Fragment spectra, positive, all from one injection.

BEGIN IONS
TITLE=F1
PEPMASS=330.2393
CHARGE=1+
72.0816 100 C4H10N+
85.0292 7 C4H5O2+
86.0973 6 C5H12N+
98.9849 43
121.0652 10 C8H9O+
133.1018 6 C10H13+
171.1496 33 C9H19N2O+
173.0450 8
199.1447 40 C10H19N2O2+
313.1188 10
END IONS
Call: Ion C16H32N3O4+, likely [M+H]+ of C16H31N3O4; structure open. Estimated probability 0.97. Eluted at 8.1 min.
Possible structures for C16H31N3O4 [M+H]+ (probability): Val-Val-Leu, CC(C)CC(NC(=O)C(NC(=O)C(N)C(C)C)C(C)C)C(=O)O 9%; Val-Val-Ile, CCC(C)C(NC(=O)C(NC(=O)C(N)C(C)C)C(C)C)C(=O)O 8%; other 83%

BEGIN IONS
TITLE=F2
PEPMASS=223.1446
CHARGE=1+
93.0707 7 C7H9+
95.0611 4 C5H7N2+
109.0768 9 C6H9N2+
121.0652 5 C8H9O+
125.0478 6 C6H7NO2+•
165.0553 5
177.1393 15 C11H17N2+
188.0348 3
206.0453 4
223.1448 100 C12H19N2O2+ precursor
END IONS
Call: The ion is C12H19N2O2+. Estimated probability 0.98. Eluted at 8.2 min.

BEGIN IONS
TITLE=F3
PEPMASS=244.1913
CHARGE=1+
70.0660 30 C4H8N+
81.0705 25 C6H9+
86.0972 100 C5H12N+
93.0705 25 C7H9+
107.0496 37 C7H7O+
121.1015 22 C9H13+
142.0329 32
191.1069 25
226.1805 35 C13H24NO2+
244.1919 88 C13H26NO3+ precursor
END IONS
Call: The ion is C13H26NO3+. Estimated probability 0.99. Eluted at 8.2 min.

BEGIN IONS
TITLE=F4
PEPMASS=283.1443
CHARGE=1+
89.0605 12
107.0498 100 C7H7O+
108.0531 7
114.9620 16
148.0760 7 C9H10NO+
160.0762 68 C10H10NO+
161.0797 8
177.1027 58 C10H13N2O+
178.1067 7
283.1469 16 C17H19N2O2+ precursor
END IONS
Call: Ion C17H19N2O2+, likely [M+H]+ of C17H18N2O2; structure open. Estimated probability 0.98. Eluted at 8.2 min.
Possible structures for C17H18N2O2 [M+H]+ (probability): Oc1ccc(CNCCc2c[nH]c3ccc(O)cc23)cc1 (in silico) 14%; other 86%

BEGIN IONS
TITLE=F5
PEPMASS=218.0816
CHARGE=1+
62.0610 49
95.0499 100 C6H7O+
130.0657 28 C9H8N+
144.0814 47 C10H10N+
160.0763 20 C10H10NO+
172.0763 77 C11H10NO+
176.0712 27 C10H10NO2+
190.0870 25 C11H12NO2+
200.0712 74 C12H10NO2+
218.0817 38 C12H12NO3+ precursor
END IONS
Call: The ion is C12H12NO3+. Estimated probability 0.99. Eluted at 8.2 min.

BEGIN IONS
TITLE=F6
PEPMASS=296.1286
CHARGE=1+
130.0656 6 C9H8N+
137.0601 100 C8H9O2+
138.0634 9
158.0605 14 C10H8NO+
159.0683 77 C10H9NO+•
160.0748 14
296.1288 73 C18H18NO3+ precursor
END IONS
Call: Ion C18H18NO3+, likely [M+H]+ of C18H17NO3; structure open. Estimated probability 0.99. Eluted at 8.2 min.

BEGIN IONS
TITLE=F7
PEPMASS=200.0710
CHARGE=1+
74.0974 30
117.0705 50 C9H9+
143.0737 43 C10H9N+•
144.0814 94 C10H10N+
145.1014 39
154.0656 36 C11H8N+
159.1172 36
172.0762 100 C11H10NO+
182.0607 32 C12H8NO+
200.0711 97 C12H10NO2+ precursor
END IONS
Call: The ion is C12H10NO2+. Estimated probability 0.99. Eluted at 8.2 min.

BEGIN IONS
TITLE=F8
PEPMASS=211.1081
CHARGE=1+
67.0551 23 C5H7+
69.0707 26 C5H9+
91.0549 26 C7H7+
98.0608 29 C5H8NO+
122.0970 60 C8H12N+
124.0762 100 C7H10NO+
138.0917 33 C8H12NO+
168.1025 54 C9H14NO2+
194.0818 38 C10H12NO3+
211.1086 27 C10H15N2O3+ precursor
END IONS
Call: Best ion formula, uncertain: C10H15N2O3+. Estimated probability 0.87. Eluted at 8.2 min.

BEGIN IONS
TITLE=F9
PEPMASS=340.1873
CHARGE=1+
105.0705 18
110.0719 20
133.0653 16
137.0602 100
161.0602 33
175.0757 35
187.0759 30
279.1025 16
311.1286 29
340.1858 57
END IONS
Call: Unknown. Eluted at 8.2 min.

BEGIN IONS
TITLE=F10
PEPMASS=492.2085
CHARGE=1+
70.0659 5
86.0972 4
107.0499 5 C7H7O+
109.0286 5 C6H5O2+
117.0551 9 C5H9O3+
137.0602 100 C8H9O2+
138.0630 5
141.0548 12 C7H9O3+
166.0863 5 C9H12NO2+
492.2042 19
END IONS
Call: The ion is C21H34NO12+. Estimated probability 0.99. Eluted at 8.2 min.

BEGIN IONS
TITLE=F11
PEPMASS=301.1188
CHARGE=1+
69.0343 10 C4H5O+
85.0292 100 C4H5O2+
97.0292 21 C5H5O2+
109.0291 8 C6H5O2+
127.0396 29 C6H7O3+
145.0500 58 C6H9O4+
163.0605 20
211.0871 9 C13H11N2O+
283.1086 32 C16H15N2O3+
301.1186 10 C16H17N2O4+ precursor
END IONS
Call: C16H17N2O4+ fits the precursor and fragments; [M+H]+ of C16H16N2O4. Structure not assigned. Eluted at 8.2 min.

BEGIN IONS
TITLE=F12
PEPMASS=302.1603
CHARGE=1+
69.0343 10 C4H5O+
85.0292 100 C4H5O2+
91.0398 8 C3H7O3+
97.0292 24 C5H5O2+
105.0706 7 C8H9+
109.0289 6 C6H5O2+
127.0396 31 C6H7O3+
145.0501 58 C6H9O4+
162.0553 14
163.0604 19 C6H11O5+
END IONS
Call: Putatively Phenylethyl 2-Glucoside (C14H20O6, [M+NH4]+): OCC1OC(OCCc2ccccc2)C(O)C(O)C1O A positional isomer or stereoisomer could give the same spectrum. Eluted at 8.3 min.

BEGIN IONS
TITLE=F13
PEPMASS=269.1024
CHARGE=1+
57.0344 5 C3H5O+
89.0392 4 C7H5+
117.0341 13 C8H5O+
145.0289 53 C9H5O2+
149.0602 8 C9H9O2+
163.0392 5 C9H7O3+
177.0552 100 C10H9O3+
178.0587 13
195.0659 11 C10H11O4+
251.0918 6 C13H15O5+
END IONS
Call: Ion C13H17O6+, likely [M+H]+ of C13H16O6; structure open. Class: Cinnamic acids and derivatives. Estimated probability 0.96. Eluted at 8.3 min.
Possible structures for C13H16O6 [M+H]+ (probability): COc1cc(C=CC(=O)O)ccc1OCC(O)CO 14%; other 86%

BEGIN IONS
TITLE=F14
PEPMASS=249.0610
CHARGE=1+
69.0343 63 C4H5O+
81.0343 32 C5H5O+
85.0292 100 C4H5O2+
87.0084 49 C3H3O3+
97.0291 54 C5H5O2+
99.0448 22 C5H7O2+
105.0189 44 C3H5O4+
109.0290 27 C6H5O2+
127.0395 61 C6H7O3+
145.0498 12 C6H9O4+
END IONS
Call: The ion is C9H13O8+. Estimated probability 1.00. Eluted at 8.3 min.
Possible structures for C9H14O9 [M+H-H2O]+ (probability): O=C(O)CC(=O)OCC1OC(O)C(O)C(O)C1O 33%; O=CC(O)C(O)C(O)C(O)COC(=O)CC(=O)O 4%; other 63%

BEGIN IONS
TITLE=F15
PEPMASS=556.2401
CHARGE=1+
70.0660 30
119.0498 45 C8H7O+
131.0498 56 C9H7O+
137.0602 100 C8H9O2+
151.0760 28 C9H11O2+
161.0602 36 C10H9O2+
163.0757 59 C10H11O2+
175.0762 30 C11H11O2+
179.0708 35 C10H11O3+
245.1145 31
END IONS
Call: The ion is C26H38NO12+. Estimated probability 1.00. Eluted at 8.3 min.

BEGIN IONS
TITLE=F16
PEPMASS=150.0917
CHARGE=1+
67.0551 1 C5H7+
81.0707 2 C6H9+
105.0706 2 C8H9+
107.0737 2
108.0815 25 C7H10N+
109.0654 3 C7H9O+
109.0848 3
122.0970 9 C8H12N+
133.0656 1 C9H9O+
150.0918 100 C9H12NO+ precursor
END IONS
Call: The ion is C9H12NO+. Estimated probability 1.00. Eluted at 8.3 min.

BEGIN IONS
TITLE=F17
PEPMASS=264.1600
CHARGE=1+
87.0448 15 C4H7O2+
112.0763 46 C6H10NO+
130.0868 100 C6H12NO2+
131.0903 8
188.0713 4
230.0818 6
264.1605 15 C15H22NO3+ precursor
END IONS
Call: Ion C15H22NO3+, likely [M+H]+ of C15H21NO3; structure open. Estimated probability 0.96. Eluted at 8.3 min.

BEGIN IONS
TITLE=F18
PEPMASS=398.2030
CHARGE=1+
67.0551 15 C5H7+
85.0292 11 C4H5O2+
109.1018 40 C8H13+
155.1069 19 C9H15O2+
173.1178 100 C9H17O3+
174.1215 12
201.1128 32 C10H17O4+
202.1160 6
219.1233 52 C10H19O5+
220.1271 7
END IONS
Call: Ion C16H32NO10+, likely [M+NH4]+ of C16H28O10; structure open. Estimated probability 0.99. Eluted at 8.3 min.

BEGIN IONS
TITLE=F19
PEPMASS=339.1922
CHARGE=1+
74.0609 59 C3H8NO+
86.0972 18 C5H12N+
88.0401 12 C3H6NO2+
91.0550 20 C7H7+
107.0498 100 C7H7O+
132.1024 22 C6H14NO2+
187.1447 17 C9H19N2O2+
233.1503 94 C10H21N2O4+
234.1534 14
339.1937 12 C17H27N2O5+ precursor
END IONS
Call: Ion C17H27N2O5+, likely [M+H]+ of C17H26N2O5; structure open. Class: Carboxylic acids and derivatives. Estimated probability 0.91. Eluted at 8.3 min.

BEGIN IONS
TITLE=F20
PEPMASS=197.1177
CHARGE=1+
107.0863 30 C8H11+
109.1019 17 C8H13+
125.0603 84 C7H9O2+
127.0396 28 C6H7O3+
133.1018 19 C10H13+
137.0603 100 C8H9O2+
137.0965 33 C9H13O+
161.0966 17 C11H13O+
179.1070 39 C11H15O2+
197.1172 39 C11H17O3+ precursor
END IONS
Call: The ion is C11H17O3+. Estimated probability 1.00. Eluted at 8.3 min.

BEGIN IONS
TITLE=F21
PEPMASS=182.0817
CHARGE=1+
95.0499 34 C6H7O+
113.9643 47
123.0445 36 C7H7O2+
123.0811 47 C8H11O+
131.9747 50
136.0762 93 C8H10NO+
137.0604 100 C8H9O2+
164.0712 66 C9H10NO2+
165.1031 35
182.0813 70 C9H12NO3+ precursor
END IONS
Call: The ion is C9H12NO3+. Estimated probability 1.00. Eluted at 8.3 min.

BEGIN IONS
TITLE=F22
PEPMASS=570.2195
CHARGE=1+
131.0500 41 C9H7O+
133.0290 37 C8H5O2+
137.0602 99 C8H9O2+
145.0289 40 C9H5O2+
163.0760 99 C10H11O2+
177.0553 80 C10H9O3+
201.0555 100 C12H9O3+
325.1093 39
355.1185 80
487.1607 43
END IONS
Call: The ion is C26H36NO13+. Estimated probability 1.00. Eluted at 8.3 min.

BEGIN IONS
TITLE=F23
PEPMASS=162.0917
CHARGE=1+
60.0454 6 C2H6NO+
85.0292 8
86.0244 5
103.0549 46 C8H7+
120.0814 24 C8H10N+
131.0497 100 C9H7O+
134.0970 9 C9H12N+
144.0659 14
144.0811 5 C10H10N+
162.0918 91 C10H12NO+ precursor
END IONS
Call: The ion is C10H12NO+. Estimated probability 0.99. Eluted at 8.4 min.

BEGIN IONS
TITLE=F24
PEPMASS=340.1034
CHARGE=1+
70.0660 42 C4H8N+
88.0401 100 C3H6NO2+
91.0550 45 C7H7+
107.0498 66 C7H7O+
117.0705 67 C9H9+
137.0603 45 C8H9O2+
161.0602 33 C10H9O2+
171.0446 76 C11H7O2+
235.1083 36
304.0826 32 C15H14NO6+
END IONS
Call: Ion C15H18NO8+, likely [M+H]+ of C15H17NO8; structure open. Estimated probability 0.99. Eluted at 8.4 min.

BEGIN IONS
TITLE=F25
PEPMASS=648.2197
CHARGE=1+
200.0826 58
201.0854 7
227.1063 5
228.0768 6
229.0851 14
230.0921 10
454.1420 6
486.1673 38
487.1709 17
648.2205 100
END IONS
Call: Unknown. Eluted at 8.4 min.

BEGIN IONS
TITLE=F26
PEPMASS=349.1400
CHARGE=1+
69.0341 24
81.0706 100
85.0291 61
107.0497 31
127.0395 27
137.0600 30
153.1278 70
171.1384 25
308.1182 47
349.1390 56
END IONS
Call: Unknown. Eluted at 8.4 min.

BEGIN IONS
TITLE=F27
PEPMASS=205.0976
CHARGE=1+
85.0293 10 C4H5O2+
118.0658 27 C8H8N+
120.0814 100 C8H10N+
122.0687 13
144.0813 14 C10H10N+
146.0605 87 C9H8NO+
147.0643 10
149.0240 10
188.0712 89 C11H10NO2+
189.0746 14
END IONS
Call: The ion is C11H13N2O2+. Estimated probability 1.00. Eluted at 8.4 min.

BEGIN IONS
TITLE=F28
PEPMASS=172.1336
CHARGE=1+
67.0551 66 C5H7+
81.0708 12 C6H9+
95.0612 18
100.1128 18
109.1019 100 C8H13+
110.1051 11
126.0556 34
131.0860 36
145.1017 13
158.1096 12
END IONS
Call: The ion is C9H18NO2+. Estimated probability 1.00. Eluted at 8.4 min.

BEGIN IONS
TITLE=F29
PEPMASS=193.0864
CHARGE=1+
98.0608 17
105.0706 76 C8H9+
115.0548 12 C9H7+
133.0654 79 C9H9O+
133.1017 17
134.0688 15
135.0446 14 C8H7O2+
161.0602 100 C10H9O2+
162.0637 15
193.0834 15
END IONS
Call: The ion is C11H13O3+. Estimated probability 1.00. Eluted at 8.5 min.

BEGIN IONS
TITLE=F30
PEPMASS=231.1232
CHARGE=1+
55.0551 16 C4H7+
57.0344 11 C3H5O+
69.0708 19 C5H9+
83.0863 100 C6H11+
111.0811 43 C7H11O+
129.0916 10 C7H13O2+
157.0863 16 C8H13O3+
175.0971 56 C8H15O4+
213.1126 21 C11H17O4+
231.1234 42 C11H19O5+ precursor
END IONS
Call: Ion C11H19O5+, likely [M+H]+ of C11H18O5; structure open. Estimated probability 0.85. Eluted at 8.5 min.
Possible structures for C11H18O5 [M+H]+ (probability): 8-(oxiran-2-ylmethoxy)-8-oxooctanoic acid, O=C(O)CCCCCCC(=O)OCC1CO1 29%; other 71%

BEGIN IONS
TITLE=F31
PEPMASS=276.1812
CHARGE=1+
70.0660 15 C4H8N+
88.0765 70 C4H10NO+
106.0870 100 C4H12NO2+
107.0498 9 C7H7O+
120.0815 15 C8H10N+
125.0966 8 C8H13O+
215.1290 20 C11H19O4+
240.1598 10 C13H22NO3+
258.1707 32 C13H24NO4+
276.1819 36 C13H26NO5+ precursor
END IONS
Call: Ion C13H26NO5+, likely [M+H]+ of C13H25NO5; structure open. Estimated probability 0.96. Eluted at 8.5 min.
Possible structures for C13H25NO5 [M+H]+ (probability): O=C(O)CCCCCCCC(=O)OCCNCCO (in silico) 19%; O=C(O)CCCCCCCC(=O)N(CCO)CCO (in silico) 5%; other 76%

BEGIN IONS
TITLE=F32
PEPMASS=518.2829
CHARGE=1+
70.0660 21 C4H8N+
84.0452 26 C4H6NO+
86.0972 100 C5H12N+
102.0557 78 C4H8NO2+
117.0664 25 C4H9N2O2+
145.0612 48 C5H9N2O3+
245.1865 22 C12H25N2O3+
274.1043 54 C10H16N3O6+
387.1889 53 C16H27N4O7+
518.2900 21 C22H40N5O9+ precursor
END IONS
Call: Ion C22H40N5O9+, likely [M+H]+ of C22H39N5O9; structure open. Estimated probability 0.99. Eluted at 8.5 min.

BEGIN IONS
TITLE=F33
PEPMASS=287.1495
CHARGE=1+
107.0498 53 C7H7O+
135.0810 22 C9H11O+
137.0600 10 C8H9O2+
163.0758 46
167.0708 100 C9H11O3+
168.0754 13
195.1024 33 C11H15O3+
213.1127 55 C11H17O4+
214.1161 9
287.1457 21
END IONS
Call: Ion C14H23O6+, likely [M+H]+ of C14H22O6; structure open. Estimated probability 0.84. Eluted at 8.5 min.
Possible structures for C14H22O6 [M+H]+ (probability): COc1cc(CCCO)cc(OC)c1OC(CO)CO 13%; other 87%

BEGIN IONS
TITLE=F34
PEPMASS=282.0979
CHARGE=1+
89.0604 10 C4H9O2+
114.9619 15
120.0813 100 C8H10N+
121.0846 12
172.0761 13 C11H10NO+
190.0868 15 C11H12NO2+
200.0711 26 C12H10NO2+
201.0553 10 C12H9O3+
218.0818 35 C12H12NO3+
236.0924 39 C12H14NO4+
END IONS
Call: Ion C13H16NO6+, likely [M+H]+ of C13H15NO6; structure open. Class: Carboxylic acids and derivatives. Estimated probability 0.96. Eluted at 8.5 min.
Possible structures for C13H15NO6 [M+H]+ (probability): O=C(O)CC(O)C(=O)NC(Cc1ccccc1)C(=O)O (in silico) 15%; O=C(CC(O)C(=O)O)NC(Cc1ccccc1)C(=O)O (in silico) 7%; other 78%

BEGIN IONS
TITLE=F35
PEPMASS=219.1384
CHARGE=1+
105.0705 48 C8H9+
117.0705 38 C9H9+
131.0860 61 C10H11+
133.1017 48 C10H13+
145.1017 34 C11H13+
147.0809 48 C10H11O+
159.1173 70 C12H15+
173.1330 54 C13H17+
201.1279 50 C14H17O+
219.1380 100 C14H19O2+ precursor
END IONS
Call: The ion is C14H19O2+. Estimated probability 1.00. Eluted at 8.6 min.

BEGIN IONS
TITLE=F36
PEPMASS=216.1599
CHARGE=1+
68.0503 23 C4H6N+
105.0707 13 C8H9+
107.0498 100 C7H7O+
111.0559 17
155.0707 15
156.0573 26
173.0818 10
180.1389 14 C11H18NO+
198.1495 17 C11H20NO2+
202.0630 10
END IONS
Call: Ion C11H22NO3+, likely [M+H]+ of C11H21NO3; structure open. Estimated probability 0.91. Eluted at 8.6 min.

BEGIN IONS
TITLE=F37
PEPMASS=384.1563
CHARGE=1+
107.0499 26 C7H7O+
116.0709 18 C5H10NO2+
137.0603 21 C8H9O2+
187.0608 24 C8H11O5+
278.1299 27 C17H16N3O+
294.1250 22 C17H16N3O2+
324.1352 100 C18H18N3O3+
325.1394 26
366.1475 20 C20H20N3O4+
384.1590 66 C20H22N3O5+ precursor
END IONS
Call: Best ion formula, uncertain: C20H22N3O5+. Estimated probability 0.79. Eluted at 8.6 min.

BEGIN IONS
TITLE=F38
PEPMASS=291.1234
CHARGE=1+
87.0448 11 C4H7O2+
157.0652 17 C11H9O+
181.0653 12 C13H9O+
189.0916 69 C12H13O2+
199.0761 13 C13H11O2+
203.1070 13 C13H15O2+
231.1023 100 C14H15O3+
232.1059 24
259.0973 42 C15H15O4+
291.1230 17 C16H19O5+ precursor
END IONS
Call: Ion C16H19O5+, likely [M+H]+ of C16H18O5; structure open. Estimated probability 0.87. Eluted at 8.6 min.

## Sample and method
Species: Cyrtopodium glutiniferum
Instrument: Q Exactive Plus
Preparation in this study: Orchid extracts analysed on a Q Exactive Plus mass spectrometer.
Data set: Cyrtopodium glutiniferum Atlantic Forest
